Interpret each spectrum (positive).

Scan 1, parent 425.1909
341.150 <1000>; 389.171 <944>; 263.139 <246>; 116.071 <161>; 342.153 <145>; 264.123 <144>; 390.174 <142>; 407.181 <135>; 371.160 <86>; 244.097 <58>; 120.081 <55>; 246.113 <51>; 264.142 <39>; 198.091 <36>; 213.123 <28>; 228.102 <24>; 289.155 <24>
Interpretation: Ion C20H29N2O8+, likely [M+H]+ of C20H28N2O8; structure open. Likely class: Carboxylic acids and derivatives. Observed at 128 s.
Annotated peaks: 407.181 = C20H27N2O7+ loss of H2O; 389.171 = C20H25N2O6+ loss of 2 H2O; 371.160 = C20H23N2O5+ loss of 3 H2O; 341.150 = C19H21N2O4+ loss of CH8O4; 264.123 = C14H18NO4+; 263.139 = C14H19N2O3+; 246.113 = C14H16NO3+; 244.097 = C14H14NO3+; 120.081 = C8H10N+; 116.071 = C5H10NO2+
Chance of each structure for C20H28N2O8 [M+H]+: 16% O=C(CNC(Cc1ccccc1)C(=O)N1CCCC1C(=O)O)C(O)C(O)C(O)CO (in silico); 3% O=C(O)C1CCCN1C(=O)C(Cc1ccccc1)NCC1(O)OC(CO)C(O)C1O (in silico); 81% other

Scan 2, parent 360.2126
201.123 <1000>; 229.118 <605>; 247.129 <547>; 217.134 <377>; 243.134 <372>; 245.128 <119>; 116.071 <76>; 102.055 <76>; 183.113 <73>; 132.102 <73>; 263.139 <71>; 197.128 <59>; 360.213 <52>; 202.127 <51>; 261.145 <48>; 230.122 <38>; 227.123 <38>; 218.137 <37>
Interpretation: Ion C16H30N3O6+, likely [M+H]+ of C16H29N3O6; structure open. Observed at 130 s.
Annotated peaks: 360.213 = C16H30N3O6+ precursor; 263.139 = C14H19N2O3+ loss of C2H11NO3; 261.145 = C11H21N2O5+ loss of C5H9NO; 247.129 = C10H19N2O5+; 245.128 = C14H17N2O2+; 243.134 = C11H19N2O4+; 229.118 = C10H17N2O4+; 217.134 = C13H17N2O+; 201.123 = C9H17N2O3+; 197.128 = C10H17N2O2+; 183.113 = C9H15N2O2+; 132.102 = C6H14NO2+; 116.071 = C5H10NO2+; 102.055 = C4H8NO2+

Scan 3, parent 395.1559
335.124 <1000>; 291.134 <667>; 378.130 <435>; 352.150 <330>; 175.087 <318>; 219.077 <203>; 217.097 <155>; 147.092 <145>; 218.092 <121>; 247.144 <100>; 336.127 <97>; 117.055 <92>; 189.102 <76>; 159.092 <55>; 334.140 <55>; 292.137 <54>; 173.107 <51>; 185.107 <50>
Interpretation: The ion is C17H23N4O7+. Observed at 130 s.
Annotated peaks: 378.130 = C17H20N3O7+ loss of NH3; 352.150 = C16H22N3O6+ loss of HNCO; 335.124 = C16H19N2O6+ loss of CH4N2O; 334.140 = C16H20N3O5+ loss of CH3NO2; 291.134 = C15H19N2O4+; 247.144 = C14H19N2O2+; 219.077 = C11H11N2O3+; 218.092 = C11H12N3O2+; 217.097 = C12H13N2O2+; 189.102 = C11H13N2O+; 185.107 = C12H13N2+; 175.087 = C10H11N2O+; 173.107 = C11H13N2+; 159.092 = C10H11N2+; 147.092 = C9H11N2+; 117.055 = C5H9O3+

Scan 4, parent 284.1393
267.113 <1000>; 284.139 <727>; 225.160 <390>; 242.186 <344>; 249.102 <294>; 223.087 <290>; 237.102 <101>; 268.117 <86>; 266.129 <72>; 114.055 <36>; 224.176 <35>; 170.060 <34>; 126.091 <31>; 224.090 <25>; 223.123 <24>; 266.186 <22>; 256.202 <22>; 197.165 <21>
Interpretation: The ion is C16H18N3O2+. Observed at 138 s.
Annotated peaks: 284.139 = C16H18N3O2+ precursor; 267.113 = C16H15N2O2+ loss of NH3; 266.129 = C16H16N3O+ loss of H2O; 249.102 = C16H13N2O+ loss of H2O + NH3; 237.102 = C15H13N2O+ loss of CH5NO; 223.087 = C14H11N2O+ loss of C2H7NO

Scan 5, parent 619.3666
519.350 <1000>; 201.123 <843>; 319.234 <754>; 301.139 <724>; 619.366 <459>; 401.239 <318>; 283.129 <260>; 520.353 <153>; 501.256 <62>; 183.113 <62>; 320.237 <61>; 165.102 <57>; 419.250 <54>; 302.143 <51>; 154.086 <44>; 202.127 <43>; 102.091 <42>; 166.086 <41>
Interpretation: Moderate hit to Desferrioxamine G1, C(CC(=O)NCCCCCN(O)C(=O)CCC(=O)NCCCCCN(O)C(=O)CCC(=O)O)C(=O)N(O)CCCCCN; C27H50N6O10 as [M+H]+. The formula is firmer than the structure. (Lipids and lipid-like molecules > Fatty Acyls). Observed at 140 s.
Annotated peaks: 619.366 = C27H51N6O10+ precursor; 519.350 = C23H47N6O7+; 319.234 = C14H31N4O4+; 201.123 = C9H17N2O3+

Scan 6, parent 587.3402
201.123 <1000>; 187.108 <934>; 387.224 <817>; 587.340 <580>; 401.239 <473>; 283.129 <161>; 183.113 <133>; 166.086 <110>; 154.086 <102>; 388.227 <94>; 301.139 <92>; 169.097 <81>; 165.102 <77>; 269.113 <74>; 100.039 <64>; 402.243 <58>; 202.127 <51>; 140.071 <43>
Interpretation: [M+H]+ of desmethylenylnocardamine (C26H46N6O9); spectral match. O=C1CCC(=O)N(O)CCCCCNC(=O)CCC(=O)N(O)CCCCNC(=O)CCC(=O)N(O)CCCCCN1. Class: Macrolactams. Observed at 163 s.
Annotated peaks: 587.340 = C26H47N6O9+ precursor; 401.239 = C18H33N4O6+; 387.224 = C17H31N4O6+; 269.113 = C12H17N2O5+; 201.123 = C9H17N2O3+; 187.108 = C8H15N2O3+; 183.113 = C9H15N2O2+; 169.097 = C8H13N2O2+; 166.086 = C9H12NO2+; 165.102 = C9H13N2O+; 154.086 = C8H12NO2+; 140.071 = C7H10NO2+; 100.039 = C4H6NO2+

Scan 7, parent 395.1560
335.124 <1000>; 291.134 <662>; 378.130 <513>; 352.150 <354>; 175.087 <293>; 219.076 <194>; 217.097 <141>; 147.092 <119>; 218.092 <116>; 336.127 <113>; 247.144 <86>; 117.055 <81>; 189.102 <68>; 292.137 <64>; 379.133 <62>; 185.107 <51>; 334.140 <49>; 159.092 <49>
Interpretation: The ion is C17H23N4O7+. Observed at 165 s.
Annotated peaks: 378.130 = C17H20N3O7+ loss of NH3; 352.150 = C16H22N3O6+ loss of HNCO; 335.124 = C16H19N2O6+ loss of CH4N2O; 334.140 = C16H20N3O5+ loss of CH3NO2; 291.134 = C15H19N2O4+; 247.144 = C14H19N2O2+; 219.076 = C11H11N2O3+; 218.092 = C11H12N3O2+; 217.097 = C12H13N2O2+; 189.102 = C11H13N2O+; 185.107 = C12H13N2+; 175.087 = C10H11N2O+; 159.092 = C10H11N2+; 147.092 = C9H11N2+; 117.055 = C5H9O3+

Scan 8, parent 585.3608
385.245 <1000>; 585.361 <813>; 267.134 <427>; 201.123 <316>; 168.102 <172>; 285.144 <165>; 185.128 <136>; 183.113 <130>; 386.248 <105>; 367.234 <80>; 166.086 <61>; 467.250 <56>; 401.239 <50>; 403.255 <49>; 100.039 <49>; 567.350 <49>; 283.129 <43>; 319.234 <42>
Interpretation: Neutral formula C27H48N6O8 ([M+H]+); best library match dehydroxynocardamine, SMILES N1(O)CCCCCNC(=O)CCC(=O)N(O)CCCCCNC(=O)CCC(=O)NCCCCCNC(=O)CCC1=O. Compound class: Phenylpropanoids and polyketides / Macrolactams. Observed at 166 s.
Annotated peaks: 585.361 = C27H49N6O8+ precursor; 467.250 = C22H35N4O7+; 403.255 = C18H35N4O6+; 401.239 = C18H33N4O6+; 385.245 = C18H33N4O5+; 319.234 = C14H31N4O4+; 201.123 = C9H17N2O3+; 185.128 = C9H17N2O2+; 183.113 = C9H15N2O2+; 168.102 = C9H14NO2+; 166.086 = C9H12NO2+; 100.039 = C4H6NO2+

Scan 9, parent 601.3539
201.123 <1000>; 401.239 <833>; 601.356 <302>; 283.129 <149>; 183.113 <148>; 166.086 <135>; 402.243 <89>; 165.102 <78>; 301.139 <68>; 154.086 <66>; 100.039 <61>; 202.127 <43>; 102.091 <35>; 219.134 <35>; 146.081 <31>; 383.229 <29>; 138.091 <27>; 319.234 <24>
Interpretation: C27H48N6O9, seen as [M+H]+. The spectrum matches deferrioxamine E, O=C1CCC(=O)N(O)CCCCCNC(=O)CCC(=O)N(O)CCCCCNC(=O)CCC(=O)N(O)CCCCCN1 (MSI level 2). Observed at 174 s.
Annotated peaks: 601.356 = C27H49N6O9+ precursor; 401.239 = C18H33N4O6+; 319.234 = C14H31N4O4+; 219.134 = C9H19N2O4+; 201.123 = C9H17N2O3+; 183.113 = C9H15N2O2+; 166.086 = C9H12NO2+; 165.102 = C9H13N2O+; 154.086 = C8H12NO2+; 138.091 = C8H12NO+; 102.091 = C5H12NO+; 100.039 = C4H6NO2+

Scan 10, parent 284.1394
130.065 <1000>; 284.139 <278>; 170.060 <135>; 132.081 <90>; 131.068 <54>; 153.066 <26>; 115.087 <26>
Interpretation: [M+H]+, C16H17N3O2, O=C1NC(Cc2c[nH]c3ccccc23)C(=O)N2CCCC12, cyclo(L-Trp-L-Pro) [level 2] A positional isomer or stereoisomer could give the same spectrum. Belongs to Organic acids and derivatives / Carboxylic acids and derivatives. Observed at 181 s.
Annotated peaks: 284.139 = C16H18N3O2+ precursor; 170.060 = C11H8NO+; 153.066 = C7H9N2O2+ (*C1NC(=O)C2CCCN2C1=O); 132.081 = C9H10N+ (*Cc1c[nH]c2ccccc12); 130.065 = C9H8N+ indolylmethyl (quinolinium); 115.087 = C5H11N2O+

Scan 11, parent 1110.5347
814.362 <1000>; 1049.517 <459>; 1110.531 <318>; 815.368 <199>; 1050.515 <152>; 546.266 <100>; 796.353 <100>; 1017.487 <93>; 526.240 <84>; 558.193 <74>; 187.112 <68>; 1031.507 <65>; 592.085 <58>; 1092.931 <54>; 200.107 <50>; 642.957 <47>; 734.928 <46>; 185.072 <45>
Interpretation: Unassigned. Observed at 276 s.

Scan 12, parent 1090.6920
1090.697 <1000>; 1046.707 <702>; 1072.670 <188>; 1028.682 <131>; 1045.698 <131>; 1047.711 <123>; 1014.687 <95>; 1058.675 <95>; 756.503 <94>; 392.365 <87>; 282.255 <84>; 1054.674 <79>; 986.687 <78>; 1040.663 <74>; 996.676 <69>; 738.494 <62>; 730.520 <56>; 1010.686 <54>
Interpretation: Unassigned. Observed at 323 s.

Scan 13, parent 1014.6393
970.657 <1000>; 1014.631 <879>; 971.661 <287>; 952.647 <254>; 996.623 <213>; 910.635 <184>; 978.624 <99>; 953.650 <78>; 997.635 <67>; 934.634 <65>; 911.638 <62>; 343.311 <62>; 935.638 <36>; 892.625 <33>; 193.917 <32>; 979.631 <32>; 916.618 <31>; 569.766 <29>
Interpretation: Unassigned. Observed at 351 s.

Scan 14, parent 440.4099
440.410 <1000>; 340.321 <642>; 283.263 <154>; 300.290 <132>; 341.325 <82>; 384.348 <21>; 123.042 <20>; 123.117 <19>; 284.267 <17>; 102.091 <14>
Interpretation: Ion C27H54NO3+, likely [M+H]+ of C27H53NO3; structure open. Likely class: Fatty Acyls. Observed at 450 s.
Annotated peaks: 440.410 = C27H54NO3+ precursor; 340.321 = C21H42NO2+; 300.290 = C18H38NO2+; 283.263 = C18H35O2+
Chance of each structure for C27H53NO3 [M+H]+: 21% CCCCCCCCCCCCCCCC(=O)OCCN1C(C)(C)CC(O)CC1(C)C (in silico); 79% other

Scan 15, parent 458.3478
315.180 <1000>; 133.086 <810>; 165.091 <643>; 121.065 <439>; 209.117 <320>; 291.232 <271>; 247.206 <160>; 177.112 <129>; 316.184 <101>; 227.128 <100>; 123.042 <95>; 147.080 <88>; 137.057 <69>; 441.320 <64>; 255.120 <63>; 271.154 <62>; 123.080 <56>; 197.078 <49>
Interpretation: Ion C25H48NO6+, likely [M+NH4]+ of C25H44O6; structure open. Likely class: Benzene and substituted derivatives. Observed at 464 s.
Annotated peaks: 441.320 = C25H45O6+ loss of NH3; 315.180 = C16H27O6+; 271.154 = C14H23O5+; 247.206 = C17H27O+; 227.128 = C12H19O4+; 209.117 = C12H17O3+; 165.091 = C10H13O2+; 147.080 = C10H11O+; 123.080 = C8H11O+; 121.065 = C8H9O+
Chance of each structure for C25H44O6 [M+NH4]+: 43% CCCCCCC(C)(C)c1ccc(OCCOCCOCCOCCOCCO)cc1; 11% CCCCCCCCCc1ccc(OCCOCCOCCOCCOCCO)cc1; 4% CCCCCC(C)(CC)c1ccc(OCCOCCOCCOCCOCCO)cc1; 4% CCC(C)CCC(CC)c1ccc(OCCOCCOCCOCCOCCO)cc1; 38% other

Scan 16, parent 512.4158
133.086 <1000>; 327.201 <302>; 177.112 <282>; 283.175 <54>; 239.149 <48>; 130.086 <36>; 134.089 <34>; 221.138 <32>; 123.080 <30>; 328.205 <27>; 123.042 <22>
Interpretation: Ion C26H58NO8+, likely [M+NH4]+ of C26H54O8; structure open. Observed at 467 s.
Annotated peaks: 327.201 = C14H31O8+; 283.175 = C12H27O7+; 239.149 = C10H23O6+; 177.112 = C8H17O4+; 133.086 = C6H13O3+
Chance of each structure for C26H54O8 [M+NH4]+: 38% Dodecylheptaglycol, CCCCCCCCCCCCOCCOCCOCCOCCOCCOCCOCCO; 4% CCCCCCCCCCC(C)OCCOCCOCCOCCOCCOCCOCCO (in silico); 4% CCCCCCCC(CCCC)OCCOCCOCCOCCOCCOCCOCCO; 54% other

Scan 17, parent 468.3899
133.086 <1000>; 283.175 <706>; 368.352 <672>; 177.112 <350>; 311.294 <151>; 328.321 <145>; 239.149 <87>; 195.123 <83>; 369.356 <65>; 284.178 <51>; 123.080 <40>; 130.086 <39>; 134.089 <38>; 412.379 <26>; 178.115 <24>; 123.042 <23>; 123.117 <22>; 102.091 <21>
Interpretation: The ion is C24H54NO7+. Likely class: Organooxygen compounds. Observed at 468 s.
Annotated peaks: 368.352 = C23H46NO2+; 283.175 = C12H27O7+; 239.149 = C10H23O6+; 195.123 = C8H19O5+; 123.080 = C8H11O+

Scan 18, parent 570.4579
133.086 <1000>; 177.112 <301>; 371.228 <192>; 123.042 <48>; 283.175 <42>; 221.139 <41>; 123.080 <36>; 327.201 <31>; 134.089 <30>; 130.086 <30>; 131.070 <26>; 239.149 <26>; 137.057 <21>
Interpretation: Ion C29H64NO9+, likely [M+NH4]+ of C29H60O9; structure open. Likely class: Organooxygen compounds. Observed at 480 s.
Annotated peaks: 371.228 = C16H35O9+; 283.175 = C12H27O7+; 221.139 = C10H21O5+; 177.112 = C8H17O4+; 133.086 = C6H13O3+
Chance of each structure for C29H60O9 [M+NH4]+: 27% CCCCCCCCCCCC(C)OCCOCCOCCOCCOCCOCCOCCOCCO; 18% CCCCCCCCCCCCCOCCOCCOCCOCCOCCOCCOCCOCCO; 55% other

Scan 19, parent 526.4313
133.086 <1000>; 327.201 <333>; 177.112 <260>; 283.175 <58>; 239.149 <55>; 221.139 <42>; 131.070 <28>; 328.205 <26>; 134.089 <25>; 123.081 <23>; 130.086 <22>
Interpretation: Ion C27H60NO8+, likely [M+NH4]+ of C27H56O8; structure open. Likely class: Organooxygen compounds. Observed at 481 s.
Annotated peaks: 327.201 = C14H31O8+; 283.175 = C12H27O7+; 239.149 = C10H23O6+
Chance of each structure for C27H56O8 [M+NH4]+: 17% CCCCCCCCCCCCCOCCOCCOCCOCCOCCOCCOCCO; 9% CCCCCCCCCCCC(C)OCCOCCOCCOCCOCCOCCOCCO (in silico); 74% other

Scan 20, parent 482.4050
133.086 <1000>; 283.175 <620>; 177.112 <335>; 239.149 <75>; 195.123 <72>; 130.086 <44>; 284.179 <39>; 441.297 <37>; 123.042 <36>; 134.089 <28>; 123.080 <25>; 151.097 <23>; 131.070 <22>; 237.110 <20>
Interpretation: Ion C25H56NO7+, likely [M+NH4]+ of C25H52O7; structure open. Likely class: Organooxygen compounds. Observed at 482 s.
Annotated peaks: 283.175 = C12H27O7+; 239.149 = C10H23O6+; 195.123 = C8H19O5+
Chance of each structure for C25H52O7 [M+NH4]+: 24% CCCCCCCCCCCCCOCCOCCOCCOCCOCCOCCO; 8% CCCCCCCCCCCC(C)OCCOCCOCCOCCOCCOCCO (in silico); 68% other

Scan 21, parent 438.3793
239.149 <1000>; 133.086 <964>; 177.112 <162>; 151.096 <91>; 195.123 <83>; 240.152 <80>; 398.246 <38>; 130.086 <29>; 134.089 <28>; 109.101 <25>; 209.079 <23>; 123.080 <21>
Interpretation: Ion C23H52NO6+, likely [M+NH4]+ of C23H48O6; structure open. Likely class: Organooxygen compounds. Observed at 484 s.
Annotated peaks: 239.149 = C10H23O6+; 195.123 = C8H19O5+; 151.096 = C6H15O4+
Chance of each structure for C23H48O6 [M+NH4]+: 13% 2-[2-[2-[2-(2-tridecoxyethoxy)ethoxy]ethoxy]ethoxy]ethanol, CCCCCCCCCCCCCOCCOCCOCCOCCOCCO; 12% CCCCCCCCCCCC(C)OCCOCCOCCOCCOCCO (in silico); 75% other

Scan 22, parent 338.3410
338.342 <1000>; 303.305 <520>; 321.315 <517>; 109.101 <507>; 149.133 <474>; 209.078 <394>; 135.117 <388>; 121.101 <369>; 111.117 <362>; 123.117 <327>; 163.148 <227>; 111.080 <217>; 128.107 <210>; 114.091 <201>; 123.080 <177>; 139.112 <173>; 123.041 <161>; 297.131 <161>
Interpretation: C22H43NO, [M+H]+: FA 22:1 amide or an isomer (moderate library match). Belongs to fatty acid amide. Observed at 489 s.
Annotated peaks: 338.342 = C22H44NO+ precursor; 321.315 = C22H41O+ loss of NH3; 303.305 = C22H39+ loss of H2O + NH3; 163.148 = C12H19+; 149.133 = C11H17+; 139.112 = C9H15O+; 135.117 = C10H15+; 128.107 = C7H14NO+; 123.117 = C9H15+; 121.101 = C9H13+; 114.091 = C6H12NO+; 111.117 = C8H15+; 109.101 = C8H13+

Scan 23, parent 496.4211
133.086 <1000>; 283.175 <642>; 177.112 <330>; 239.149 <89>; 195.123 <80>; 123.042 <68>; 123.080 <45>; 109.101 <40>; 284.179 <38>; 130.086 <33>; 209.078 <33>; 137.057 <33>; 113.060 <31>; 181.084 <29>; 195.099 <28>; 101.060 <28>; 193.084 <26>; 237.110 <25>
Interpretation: Ion C26H58NO7+, likely [M+NH4]+ of C26H54O7; structure open. Likely class: Organooxygen compounds. Observed at 496 s.
Annotated peaks: 283.175 = C12H27O7+; 239.149 = C10H23O6+; 195.123 = C8H19O5+; 123.080 = C8H11O+
Chance of each structure for C26H54O7 [M+NH4]+: 43% 3,6,9,12,15,18-Hexaoxadotriacontan-1-ol, CCCCCCCCCCCCCCOCCOCCOCCOCCOCCOCCO; 7% CCCCCCCCCCCCC(C)OCCOCCOCCOCCOCCOCCO (in silico); 50% other

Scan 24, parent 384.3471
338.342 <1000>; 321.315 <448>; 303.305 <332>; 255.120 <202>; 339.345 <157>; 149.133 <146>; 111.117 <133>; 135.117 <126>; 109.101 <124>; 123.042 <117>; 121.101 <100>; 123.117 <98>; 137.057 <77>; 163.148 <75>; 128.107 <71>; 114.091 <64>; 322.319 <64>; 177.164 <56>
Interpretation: Ion C23H46NO3+, likely [M+H]+ of C23H45NO3; structure open. Observed at 508 s.
Annotated peaks: 338.342 = C22H44NO+ loss of CH2O2; 321.315 = C22H41O+ loss of CH5NO2; 303.305 = C22H39+ loss of CH7NO3; 177.164 = C13H21+; 163.148 = C12H19+; 149.133 = C11H17+; 135.117 = C10H15+; 128.107 = C7H14NO+; 123.117 = C9H15+; 121.101 = C9H13+; 114.091 = C6H12NO+; 111.117 = C8H15+; 109.101 = C8H13+

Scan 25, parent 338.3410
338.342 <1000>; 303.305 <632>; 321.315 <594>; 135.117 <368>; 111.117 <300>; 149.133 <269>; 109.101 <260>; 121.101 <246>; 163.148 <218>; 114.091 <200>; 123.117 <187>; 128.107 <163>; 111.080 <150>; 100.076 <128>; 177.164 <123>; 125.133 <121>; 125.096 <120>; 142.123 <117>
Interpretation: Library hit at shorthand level: FA 22:1 amide | C22H43NO | [M+H]+. Observed at 530 s.
Annotated peaks: 338.342 = C22H44NO+ precursor; 321.315 = C22H41O+ loss of NH3; 303.305 = C22H39+ loss of H2O + NH3; 177.164 = C13H21+; 163.148 = C12H19+; 149.133 = C11H17+; 142.123 = C8H16NO+; 135.117 = C10H15+; 128.107 = C7H14NO+; 125.133 = C9H17+; 123.117 = C9H15+; 121.101 = C9H13+; 114.091 = C6H12NO+; 111.117 = C8H15+; 109.101 = C8H13+

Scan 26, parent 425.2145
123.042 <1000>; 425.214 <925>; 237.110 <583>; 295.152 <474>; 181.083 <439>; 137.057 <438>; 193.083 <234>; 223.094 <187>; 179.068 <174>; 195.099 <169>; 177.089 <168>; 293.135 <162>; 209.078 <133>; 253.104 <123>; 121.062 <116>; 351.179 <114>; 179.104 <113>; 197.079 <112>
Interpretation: Ion C20H34NaO8+, likely [M+Na]+ of C20H34O8; structure open. Observed at 644 s.
Annotated peaks: 425.214 = C20H34NaO8+ precursor; 295.152 = C14H24NaO5+; 293.135 = C14H22NaO5+; 253.104 = C11H18NaO5+; 237.110 = C11H18NaO4+; 223.094 = C10H16NaO4+; 209.078 = C9H14NaO4+; 197.079 = C8H14NaO4+; 195.099 = C9H16NaO3+; 193.083 = C9H14NaO3+; 181.083 = C8H14NaO3+; 179.104 = C9H16NaO2+; 179.068 = C8H12NaO3+; 177.089 = C9H14NaO2+; 137.057 = C6H10NaO2+; 123.042 = C5H8NaO2+; 121.062 = C6H10NaO+

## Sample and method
Organism: Streptomyces sp.
Acquired on: Q Exactive
Method: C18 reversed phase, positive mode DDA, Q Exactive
Time: 14 days
Material: culture extract
Medium: ISP-2 agar
Extract: methanol
Data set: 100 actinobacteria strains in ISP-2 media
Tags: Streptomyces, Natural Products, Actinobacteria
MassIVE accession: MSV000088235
